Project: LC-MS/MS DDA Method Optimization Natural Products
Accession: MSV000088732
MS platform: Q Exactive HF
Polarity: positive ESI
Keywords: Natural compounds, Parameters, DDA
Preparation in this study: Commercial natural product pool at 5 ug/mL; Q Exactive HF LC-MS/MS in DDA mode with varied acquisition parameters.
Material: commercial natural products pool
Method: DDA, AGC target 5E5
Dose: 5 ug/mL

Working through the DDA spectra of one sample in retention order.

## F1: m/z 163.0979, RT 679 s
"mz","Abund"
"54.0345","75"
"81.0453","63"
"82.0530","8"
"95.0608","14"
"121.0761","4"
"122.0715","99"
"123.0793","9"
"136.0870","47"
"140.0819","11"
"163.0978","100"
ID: The ion is C8H11N4+.
Fragment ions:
163.0978 C8H11N4+ precursor
136.0870 C7H10N3+ (loss of HCN)
122.0715 C6H8N3+ (loss of C2H3N)
121.0761 C7H9N2+ (loss of CH2N2)
95.0608 C5H7N2+ (loss of C3H4N2)
81.0453 C4H5N2+ (loss of C4H6N2)
54.0345 C3H4N+

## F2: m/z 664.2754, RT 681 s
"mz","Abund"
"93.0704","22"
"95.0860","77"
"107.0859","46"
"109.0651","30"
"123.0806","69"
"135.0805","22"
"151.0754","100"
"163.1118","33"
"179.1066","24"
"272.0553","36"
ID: The ion is C36H42NO11+.
Fragment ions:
272.0553 C14H10NO5+
179.1066 C11H15O2+
163.1118 C11H15O+
151.0754 C9H11O2+
135.0805 C9H11O+
123.0806 C8H11O+
109.0651 C7H9O+
107.0859 C8H11+
95.0860 C7H11+
93.0704 C7H9+

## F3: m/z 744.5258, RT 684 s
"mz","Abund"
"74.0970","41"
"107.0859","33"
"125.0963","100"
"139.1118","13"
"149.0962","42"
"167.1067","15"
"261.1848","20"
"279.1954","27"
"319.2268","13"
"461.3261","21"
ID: The ion is C40H74NO11+.
Fragment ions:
319.2268 C20H31O3+
279.1954 C17H27O3+
261.1848 C17H25O2+
167.1067 C10H15O2+
149.0962 C10H13O+
139.1118 C9H15O+
125.0963 C8H13O+
107.0859 C8H11+

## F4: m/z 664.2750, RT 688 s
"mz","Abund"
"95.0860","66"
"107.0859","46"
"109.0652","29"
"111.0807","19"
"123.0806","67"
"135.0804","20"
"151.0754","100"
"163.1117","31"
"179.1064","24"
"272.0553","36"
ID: The ion is C36H42NO11+.
Fragment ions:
272.0553 C14H10NO5+
179.1064 C11H15O2+
163.1117 C11H15O+
151.0754 C9H11O2+
135.0804 C9H11O+
123.0806 C8H11O+
111.0807 C7H11O+
109.0652 C7H9O+
107.0859 C8H11+
95.0860 C7H11+

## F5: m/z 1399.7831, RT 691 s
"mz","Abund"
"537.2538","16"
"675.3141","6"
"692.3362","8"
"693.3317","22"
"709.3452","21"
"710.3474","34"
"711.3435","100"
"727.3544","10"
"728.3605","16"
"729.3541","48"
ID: No confident match or formula.

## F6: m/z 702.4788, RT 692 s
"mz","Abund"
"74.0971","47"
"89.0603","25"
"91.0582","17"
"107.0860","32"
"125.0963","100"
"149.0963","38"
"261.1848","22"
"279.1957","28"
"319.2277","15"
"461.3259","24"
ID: The ion is C37H68NO11+. Likely class: Fatty Acyls.
Fragment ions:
319.2277 C20H31O3+
279.1957 C17H27O3+
261.1848 C17H25O2+
149.0963 C10H13O+
125.0963 C8H13O+
107.0860 C8H11+

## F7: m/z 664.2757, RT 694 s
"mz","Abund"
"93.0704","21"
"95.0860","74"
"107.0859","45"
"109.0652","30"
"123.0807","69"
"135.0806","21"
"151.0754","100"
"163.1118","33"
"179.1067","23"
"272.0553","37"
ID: The ion is C36H42NO11+.
Fragment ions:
272.0553 C14H10NO5+
179.1067 C11H15O2+
163.1118 C11H15O+
151.0754 C9H11O2+
135.0806 C9H11O+
123.0807 C8H11O+
109.0652 C7H9O+
107.0859 C8H11+
95.0860 C7H11+
93.0704 C7H9+

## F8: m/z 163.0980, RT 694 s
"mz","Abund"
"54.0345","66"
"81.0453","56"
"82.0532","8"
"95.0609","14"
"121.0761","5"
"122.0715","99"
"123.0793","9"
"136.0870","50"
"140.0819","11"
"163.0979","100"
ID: The ion is C8H11N4+.
Fragment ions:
163.0979 C8H11N4+ precursor
136.0870 C7H10N3+ (loss of HCN)
122.0715 C6H8N3+ (loss of C2H3N)
121.0761 C7H9N2+ (loss of CH2N2)
95.0609 C5H7N2+ (loss of C3H4N2)
81.0453 C4H5N2+ (loss of C4H6N2)
54.0345 C3H4N+

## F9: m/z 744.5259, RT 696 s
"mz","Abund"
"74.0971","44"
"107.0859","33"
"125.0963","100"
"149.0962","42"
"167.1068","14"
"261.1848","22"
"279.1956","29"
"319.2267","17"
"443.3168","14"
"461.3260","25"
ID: The ion is C40H74NO11+.
Fragment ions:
319.2267 C20H31O3+
279.1956 C17H27O3+
261.1848 C17H25O2+
167.1068 C10H15O2+
149.0962 C10H13O+
125.0963 C8H13O+
107.0859 C8H11+

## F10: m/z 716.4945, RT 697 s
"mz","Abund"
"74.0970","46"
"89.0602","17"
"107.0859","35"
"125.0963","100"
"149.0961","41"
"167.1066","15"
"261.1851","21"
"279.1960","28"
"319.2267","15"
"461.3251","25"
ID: The ion is C38H70NO11+. Likely class: Fatty Acyls.
Fragment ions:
319.2267 C20H31O3+
279.1960 C17H27O3+
261.1851 C17H25O2+
167.1066 C10H15O2+
149.0961 C10H13O+
125.0963 C8H13O+
107.0859 C8H11+

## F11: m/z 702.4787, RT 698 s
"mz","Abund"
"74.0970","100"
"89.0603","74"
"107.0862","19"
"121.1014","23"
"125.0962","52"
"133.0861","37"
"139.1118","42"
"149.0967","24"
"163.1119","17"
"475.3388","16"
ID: The ion is C37H68NO11+. Likely class: Fatty Acyls.
Fragment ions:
163.1119 C11H15O+
149.0967 C10H13O+
139.1118 C9H15O+
125.0962 C8H13O+
121.1014 C9H13+
107.0862 C8H11+

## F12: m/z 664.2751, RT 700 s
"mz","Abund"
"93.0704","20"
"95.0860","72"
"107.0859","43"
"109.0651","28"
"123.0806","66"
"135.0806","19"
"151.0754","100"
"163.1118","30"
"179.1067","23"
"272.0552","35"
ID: The ion is C36H42NO11+.
Fragment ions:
272.0552 C14H10NO5+
179.1067 C11H15O2+
163.1118 C11H15O+
151.0754 C9H11O2+
135.0806 C9H11O+
123.0806 C8H11O+
109.0651 C7H9O+
107.0859 C8H11+
95.0860 C7H11+
93.0704 C7H9+
